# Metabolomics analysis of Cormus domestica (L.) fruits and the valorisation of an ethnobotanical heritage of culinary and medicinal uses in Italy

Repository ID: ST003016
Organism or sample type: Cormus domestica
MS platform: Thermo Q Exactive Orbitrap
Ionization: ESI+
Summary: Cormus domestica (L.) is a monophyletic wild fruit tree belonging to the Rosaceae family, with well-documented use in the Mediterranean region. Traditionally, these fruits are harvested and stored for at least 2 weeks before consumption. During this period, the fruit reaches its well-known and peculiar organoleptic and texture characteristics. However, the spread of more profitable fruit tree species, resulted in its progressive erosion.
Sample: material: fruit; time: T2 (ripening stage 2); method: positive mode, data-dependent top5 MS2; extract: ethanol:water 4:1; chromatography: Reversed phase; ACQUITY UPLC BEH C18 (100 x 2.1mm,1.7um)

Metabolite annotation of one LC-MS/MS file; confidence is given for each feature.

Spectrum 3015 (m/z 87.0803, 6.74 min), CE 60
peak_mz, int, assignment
51.9543, 0.024, 
53.0025, 0.044, 
55.0181, 0.052, 
55.0545, 0.209, C4H7+ (loss of CH4O)
57.0335, 0.028, 
57.0702, 0.069, C4H9+ (loss of CH2O)
59.0493, 0.152, C3H7O+ (loss of C2H4)
67.0539, 0.037, 
68.9971, 0.035, 
69.0337, 0.199, 
69.0699, 1.000, C5H9+ (loss of H2O)
87.0805, 0.404, precursor
Annotation: Likely formula C5H10O ([M+H]+, ion C5H11O+).
Candidates for C5H10O [M+H]+, with the chance of each: Cyclopentanol, OC1CCCC1 25% | 2-Methyltetrahydrofuran, CC1CCCO1 5% | Isoprenol, C=C(C)CCO 4% | Tetrahydropyran, C1CCOCC1 3% | other 63%

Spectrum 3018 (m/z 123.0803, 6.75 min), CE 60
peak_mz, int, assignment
55.0543, 0.032, C4H7+ (loss of C4H4O)
65.0385, 0.023, C5H5+ (loss of C3H6O)
67.0543, 0.181, C5H7+ (loss of C3H4O)
72.9372, 0.015, 
77.0388, 0.017, 
78.0339, 0.016, 
79.0543, 0.113, C6H7+ (loss of C2H4O)
80.0495, 0.174, 
81.0700, 0.423, C6H9+ (loss of C2H2O)
93.0699, 0.033, C7H9+ (loss of CH2O)
95.0491, 0.089, C6H7O+ (loss of C2H4)
95.0856, 0.110, C7H11+ (loss of CO)
96.0445, 0.081, 
105.0448, 0.025, 
105.0699, 0.031, C8H9+ (loss of H2O)
108.0569, 0.032, 
108.9589, 0.027, 
123.0806, 1.000, precursor
Annotation: Likely formula C8H10O ([M+H]+, ion C8H11O+).
Candidates for C8H10O [M+H]+, with the chance of each: 4-Ethylphenol, CCc1ccc(O)cc1 13% | 1-Phenylethanol, CC(O)c1ccccc1 7% | 2-Ethylphenol, CCc1ccccc1O 4% | 2-Methylbenzyl alcohol, Cc1ccccc1CO 3% | other 73%

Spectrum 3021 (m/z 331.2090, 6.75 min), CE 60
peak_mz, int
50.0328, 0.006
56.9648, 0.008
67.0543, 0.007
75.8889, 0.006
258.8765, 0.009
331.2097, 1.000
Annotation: No confident match or formula.

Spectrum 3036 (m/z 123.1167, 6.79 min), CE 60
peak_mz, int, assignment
55.0544, 0.058, C4H7+ (loss of C5H8)
57.0700, 0.047, C4H9+ (loss of C5H6)
59.9303, 0.039, 
67.0543, 0.326, C5H7+ (loss of C4H8)
72.9372, 0.037, 
79.0543, 0.212, C6H7+ (loss of C3H8)
80.0496, 0.358, 
81.0700, 1.000, C6H9+ (loss of C3H6)
90.9477, 0.038, 
93.0699, 0.059, C7H9+ (loss of C2H6)
95.0492, 0.153, 
95.0856, 0.259, C7H11+ (loss of C2H4)
96.0444, 0.117, 
105.0446, 0.059, 
105.0700, 0.041, 
108.0572, 0.060, 
108.9596, 0.038, 
123.1168, 0.397, precursor
Annotation: The ion is C9H15+.

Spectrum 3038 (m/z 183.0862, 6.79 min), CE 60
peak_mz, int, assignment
55.0181, 0.054, C3H3O+ (loss of C3H12O5)
55.0545, 0.078, C4H7+ (loss of C2H8O6)
56.9424, 0.063, 
57.0337, 0.159, C3H5O+ (loss of C3H10O5)
61.0286, 0.149, C2H5O2+ (loss of C4H10O4)
69.0336, 1.000, C4H5O+ (loss of C2H10O5)
71.0492, 0.064, C4H7O+ (loss of C2H8O5)
73.0285, 0.055, C3H5O2+ (loss of C3H10O4)
81.0337, 0.094, C5H5O+ (loss of CH10O5)
83.0492, 0.293, C5H7O+ (loss of CH8O5)
85.0285, 0.268, C4H5O2+ (loss of C2H10O4)
87.0442, 0.093, C4H7O2+ (loss of C2H8O4)
99.0442, 0.109, C5H7O2+ (loss of CH8O4)
103.0391, 0.051, C4H7O3+ (loss of C2H8O3)
104.9635, 0.045, 
111.0442, 0.180, C6H7O2+ (loss of H8O4)
129.0547, 0.161, C6H9O3+ (loss of 3 H2O)
147.0654, 0.045, C6H11O4+ (loss of 2 H2O)
Annotation: C6H14O6, [M+H]+: Mannitol or an isomer (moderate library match). OCC(O)C(O)C(O)C(O)CO

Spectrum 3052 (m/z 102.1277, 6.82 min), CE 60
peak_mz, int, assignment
56.0496, 0.007, 
57.0701, 0.035, C4H9+ (loss of C2H7N)
58.0653, 0.127, C3H8N+ (loss of C3H8)
60.0445, 0.007, 
72.0809, 0.044, C4H10N+ (loss of C2H6)
74.0601, 0.022, 
74.0965, 0.186, C4H12N+ (loss of C2H4)
85.0283, 0.012, 
102.1279, 1.000, precursor
Annotation: The ion is C6H16N+.

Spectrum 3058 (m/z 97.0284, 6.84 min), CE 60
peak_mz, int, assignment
51.0232, 0.009, 
53.0025, 0.025, C3HO+ (loss of C2H4O)
55.0182, 0.021, C3H3O+ (loss of C2H2O)
55.0545, 0.028, 
64.9273, 0.010, 
67.0541, 0.007, 
68.9971, 0.007, 
69.0336, 0.364, C4H5O+ (loss of CO)
69.0699, 0.021, 
70.0287, 0.007, 
71.0128, 0.159, C3H3O2+ (loss of C2H2)
79.0544, 0.021, 
97.0286, 1.000, precursor
Annotation: The ion is C5H5O2+.

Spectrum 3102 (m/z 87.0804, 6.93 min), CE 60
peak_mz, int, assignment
53.0024, 0.069, 
55.0181, 0.034, 
55.0544, 0.190, C4H7+ (loss of CH4O)
57.0701, 0.053, C4H9+ (loss of CH2O)
59.0493, 0.091, C3H7O+ (loss of C2H4)
69.0335, 0.178, 
69.0700, 1.000, C5H9+ (loss of H2O)
72.9143, 0.030, 
87.0806, 0.369, precursor
Annotation: Likely formula C5H10O ([M+H]+, ion C5H11O+).
Candidates for C5H10O [M+H]+, with the chance of each: Cyclopentanol, OC1CCCC1 25% | 2-Methyltetrahydrofuran, CC1CCCO1 5% | Isoprenol, C=C(C)CCO 4% | Tetrahydropyran, C1CCOCC1 3% | other 63%
